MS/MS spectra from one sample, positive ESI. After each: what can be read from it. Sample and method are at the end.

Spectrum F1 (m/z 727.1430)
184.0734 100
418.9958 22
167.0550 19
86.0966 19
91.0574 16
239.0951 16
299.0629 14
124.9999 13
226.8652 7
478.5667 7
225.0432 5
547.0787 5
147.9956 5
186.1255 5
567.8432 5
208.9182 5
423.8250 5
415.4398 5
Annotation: No confident match or formula. Eluted at 22.5 min.

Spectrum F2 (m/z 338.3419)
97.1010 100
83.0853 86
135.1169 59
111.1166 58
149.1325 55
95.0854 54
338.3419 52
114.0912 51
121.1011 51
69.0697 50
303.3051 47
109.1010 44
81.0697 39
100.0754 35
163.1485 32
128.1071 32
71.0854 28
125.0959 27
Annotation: [M+H]+ of FA 22:1 amide, C22H43NO; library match, given at the level the spectrum supports. The chain is known only by its carbons and double bonds. Eluted at 22.3 min.
Annotated peaks: 338.3419 C22H44NO+ (precursor) | 303.3051 C22H39+ | 163.1485 C12H19+ | 149.1325 C11H17+ | 135.1169 C10H15+ | 128.1071 C7H14NO+ | 125.0959 C8H13O+ | 121.1011 C9H13+ | 114.0912 C6H12NO+ | 111.1166 C8H15+ | 109.1010 C8H13+ | 100.0754 C5H10NO+ | 97.1010 C7H13+ | 95.0854 C7H11+ | 83.0853 C6H11+ | 81.0697 C6H9+ | 71.0854 C5H11+ | 69.0697 C5H9+

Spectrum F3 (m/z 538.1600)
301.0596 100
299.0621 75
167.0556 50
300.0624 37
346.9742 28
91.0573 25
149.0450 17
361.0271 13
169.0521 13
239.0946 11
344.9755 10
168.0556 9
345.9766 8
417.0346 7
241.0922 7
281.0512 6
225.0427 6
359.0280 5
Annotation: Unknown. Eluted at 24.1 min.

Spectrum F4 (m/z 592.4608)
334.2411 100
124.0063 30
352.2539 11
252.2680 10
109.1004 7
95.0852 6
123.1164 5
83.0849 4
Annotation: Likely formula C32H65NO6S ([M+H]+, ion C32H66NO6S+). (p = 0.92). Eluted at 22.8 min.
Ranked candidates for C32H65NO6S [M+H]+: 0.23 CC(C)CCCCCCCCCCCC(O)C(CS(=O)(=O)O)NC(=O)C(O)CCCCCCCCCCC(C)C | 0.03 CCCCCCCCCCCCCCC(O)C(CS(=O)(=O)O)NC(=O)C(O)CCCCCCCCCCCCC | 0.74 other
Annotated peaks: 334.2411 C17H36NO3S+ | 252.2680 C17H34N+ | 124.0063 C2H6NO3S+ | 123.1164 C9H15+ | 109.1004 C8H13+ | 95.0852 C7H11+ | 83.0849 C6H11+

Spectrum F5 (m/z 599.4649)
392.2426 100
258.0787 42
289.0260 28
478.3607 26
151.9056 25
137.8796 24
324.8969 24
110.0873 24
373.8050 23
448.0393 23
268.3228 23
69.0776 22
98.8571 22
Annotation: No confident match or formula. Eluted at 23.4 min.

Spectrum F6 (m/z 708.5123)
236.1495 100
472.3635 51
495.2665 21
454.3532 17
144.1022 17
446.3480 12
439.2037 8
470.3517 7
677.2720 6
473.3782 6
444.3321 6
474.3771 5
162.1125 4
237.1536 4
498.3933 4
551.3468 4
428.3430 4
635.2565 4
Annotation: No confident match or formula. Eluted at 22.9 min.

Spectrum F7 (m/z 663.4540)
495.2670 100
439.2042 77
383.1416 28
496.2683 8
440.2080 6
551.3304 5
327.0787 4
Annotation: Unassigned. Eluted at 22.8 min.

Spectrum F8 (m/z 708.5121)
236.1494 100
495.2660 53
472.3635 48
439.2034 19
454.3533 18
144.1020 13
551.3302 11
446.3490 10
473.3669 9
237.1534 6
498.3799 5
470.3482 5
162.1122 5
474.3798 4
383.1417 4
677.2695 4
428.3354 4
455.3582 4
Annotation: Unknown. Eluted at 22.9 min.

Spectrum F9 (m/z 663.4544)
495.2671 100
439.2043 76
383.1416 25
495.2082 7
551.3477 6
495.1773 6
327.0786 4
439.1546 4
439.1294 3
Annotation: Unassigned. Eluted at 23.0 min.

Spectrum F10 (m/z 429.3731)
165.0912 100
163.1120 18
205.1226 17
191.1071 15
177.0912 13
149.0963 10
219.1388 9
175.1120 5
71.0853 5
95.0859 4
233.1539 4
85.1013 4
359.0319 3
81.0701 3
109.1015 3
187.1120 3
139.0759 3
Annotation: The ion is C29H49O2+. (p = 0.99). Eluted at 24.4 min.
Ranked candidates: 0.12 Cc1c(C)c2c(c(C)c1O)C=CC(C)(CCCC(C)CCCC(C)CCCC(C)C)O2 as [M+H]+ | 0.09 Tocopherylquinone, CC1=C(C)C(=O)C(CCC(C)(O)CCCC(C)CCCC(C)CCCC(C)C)=C(C)C1=O as [M+H-H2O]+ | 0.04 Cc1c(C)c2c(c(C)c1O)CCC(C)(CCCC(C)CCCC(C)CCCC(C)(C)O)O2 as [M+H-H2O]+ | 0.03 13-hydroxy-alpha-tocopherol, Cc1c(C)c2c(c(C)c1O)CCC(C)(CCCC(C)CCCC(C)CCCC(C)CO)O2 as [M+H-H2O]+ | 0.72 other
Annotated peaks: 233.1539 C15H21O2+ | 219.1388 C14H19O2+ | 205.1226 C13H17O2+ | 191.1071 C12H15O2+ | 177.0912 C11H13O2+ | 175.1120 C12H15O+ | 165.0912 C10H13O2+ | 163.1120 C11H15O+ | 149.0963 C10H13O+ | 95.0859 C7H11+ | 71.0853 C5H11+

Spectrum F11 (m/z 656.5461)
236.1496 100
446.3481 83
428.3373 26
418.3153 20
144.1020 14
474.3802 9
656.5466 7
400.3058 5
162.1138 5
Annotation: DGTS or DGTA betaine lipid; DGTS 28:0; C38H73NO7; [M+H]+. Eluted at 22.5 min.
Annotated peaks: 656.5466 C38H74NO7+ (precursor) | 474.3802 C26H52NO6+ | 446.3481 C24H48NO6+ | 428.3373 C24H46NO5+ | 418.3153 C22H44NO6+ | 400.3058 C22H42NO5+ | 236.1496 C10H22NO5+ | 144.1020 C7H14NO2+

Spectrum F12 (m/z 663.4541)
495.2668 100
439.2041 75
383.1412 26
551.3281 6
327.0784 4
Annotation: Unknown. Eluted at 22.8 min.

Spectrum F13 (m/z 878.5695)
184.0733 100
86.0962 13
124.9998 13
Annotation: [M+H]+ of PC 44:12, C52H80NO8P (rule-based lipid annotation). Eluted at 22.4 min.
Annotated peaks: 184.0733 C5H15NO4P+ | 124.9998 C2H6O4P+ | 86.0962 C5H12N+

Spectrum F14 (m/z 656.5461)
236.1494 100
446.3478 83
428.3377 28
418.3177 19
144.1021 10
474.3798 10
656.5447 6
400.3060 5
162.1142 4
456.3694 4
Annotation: Fragments are those of a DGTS or DGTA betaine lipid. Mass fits DGTS 28:0, C38H73NO7, as [M+H]+. Eluted at 22.6 min.
Annotated peaks: 656.5447 C38H74NO7+ (precursor) | 474.3798 C26H52NO6+ | 456.3694 C26H50NO5+ | 446.3478 C24H48NO6+ | 428.3377 C24H46NO5+ | 418.3177 C22H44NO6+ | 400.3060 C22H42NO5+ | 236.1494 C10H22NO5+ | 144.1021 C7H14NO2+

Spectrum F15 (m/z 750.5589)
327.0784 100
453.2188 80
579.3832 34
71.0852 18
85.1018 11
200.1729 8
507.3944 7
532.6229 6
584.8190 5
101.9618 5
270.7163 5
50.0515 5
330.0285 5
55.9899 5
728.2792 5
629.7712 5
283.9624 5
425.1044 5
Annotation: No annotation. Eluted at 23.7 min.

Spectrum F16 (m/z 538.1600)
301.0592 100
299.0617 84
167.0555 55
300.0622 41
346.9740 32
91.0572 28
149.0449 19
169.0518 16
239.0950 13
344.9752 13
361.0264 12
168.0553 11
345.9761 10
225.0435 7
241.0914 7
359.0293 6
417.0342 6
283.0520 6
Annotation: No confident match or formula. Eluted at 24.1 min.

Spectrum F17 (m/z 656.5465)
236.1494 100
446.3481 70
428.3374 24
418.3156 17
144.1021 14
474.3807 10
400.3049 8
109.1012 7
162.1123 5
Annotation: Lipid: DGTS 28:0 (C38H73NO7, [M+H]+). Eluted at 22.7 min.
Annotated peaks: 446.3481 C24H48NO6+ | 428.3374 C24H46NO5+ | 418.3156 C22H44NO6+ | 400.3049 C22H42NO5+ | 236.1494 C10H22NO5+ | 162.1123 C7H16NO3+ | 144.1021 C7H14NO2+ | 109.1012 C8H13+

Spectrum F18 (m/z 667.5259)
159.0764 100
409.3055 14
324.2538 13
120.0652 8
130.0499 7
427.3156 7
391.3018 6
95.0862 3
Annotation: Likely formula C38H70N2O7 ([M+H]+, ion C38H71N2O7+). Class: Carboxylic acids and derivatives. (p = 0.98). Eluted at 23.4 min.
Ranked candidates for C38H70N2O7 [M+H]+: 0.30 COC(=O)C(CO)NC(=O)CNC(=O)CC(CCCCCCCCCCCC(C)C)OC(=O)CCC=CCCCCCCCC(C)C | 0.04 CC(C)CCCCCCCC=CCCC(=O)OC(CCCCCCCCCCCC(C)C)CC(=O)NCC(=O)NC(C(=O)O)C(C)O (in silico) | 0.66 other
Annotated peaks: 427.3156 C23H43N2O5+ | 409.3055 C23H41N2O4+ | 324.2538 C19H34NO3+ | 159.0764 C6H11N2O3+ | 130.0499 C5H8NO3+ | 120.0652 C4H10NO3+

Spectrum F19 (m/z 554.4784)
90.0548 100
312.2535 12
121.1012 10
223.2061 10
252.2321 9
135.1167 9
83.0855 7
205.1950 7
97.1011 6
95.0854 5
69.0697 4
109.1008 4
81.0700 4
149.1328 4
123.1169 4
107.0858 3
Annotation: The ion is C33H64NO5+. (p = 1.00). Eluted at 24.3 min.
Annotated peaks: 312.2535 C18H34NO3+ | 252.2321 C16H30NO+ | 223.2061 C15H27O+ | 205.1950 C15H25+ | 135.1167 C10H15+ | 121.1012 C9H13+ | 109.1008 C8H13+ | 97.1011 C7H13+ | 95.0854 C7H11+ | 90.0548 C3H8NO2+ | 83.0855 C6H11+ | 69.0697 C5H9+

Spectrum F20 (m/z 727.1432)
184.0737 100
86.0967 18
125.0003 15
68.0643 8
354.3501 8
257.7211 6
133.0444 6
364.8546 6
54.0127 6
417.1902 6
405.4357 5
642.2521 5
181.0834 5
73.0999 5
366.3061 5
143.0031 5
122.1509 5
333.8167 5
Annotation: No annotation. Eluted at 22.4 min.

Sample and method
Source given for the study: environmental samples
Acquired on: Q Exactive
Preparation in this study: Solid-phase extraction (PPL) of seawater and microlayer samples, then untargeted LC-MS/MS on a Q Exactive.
Extract: solid-phase extraction (PPL)
Material: total organic matter
Setting: seaspray mesocosm
Data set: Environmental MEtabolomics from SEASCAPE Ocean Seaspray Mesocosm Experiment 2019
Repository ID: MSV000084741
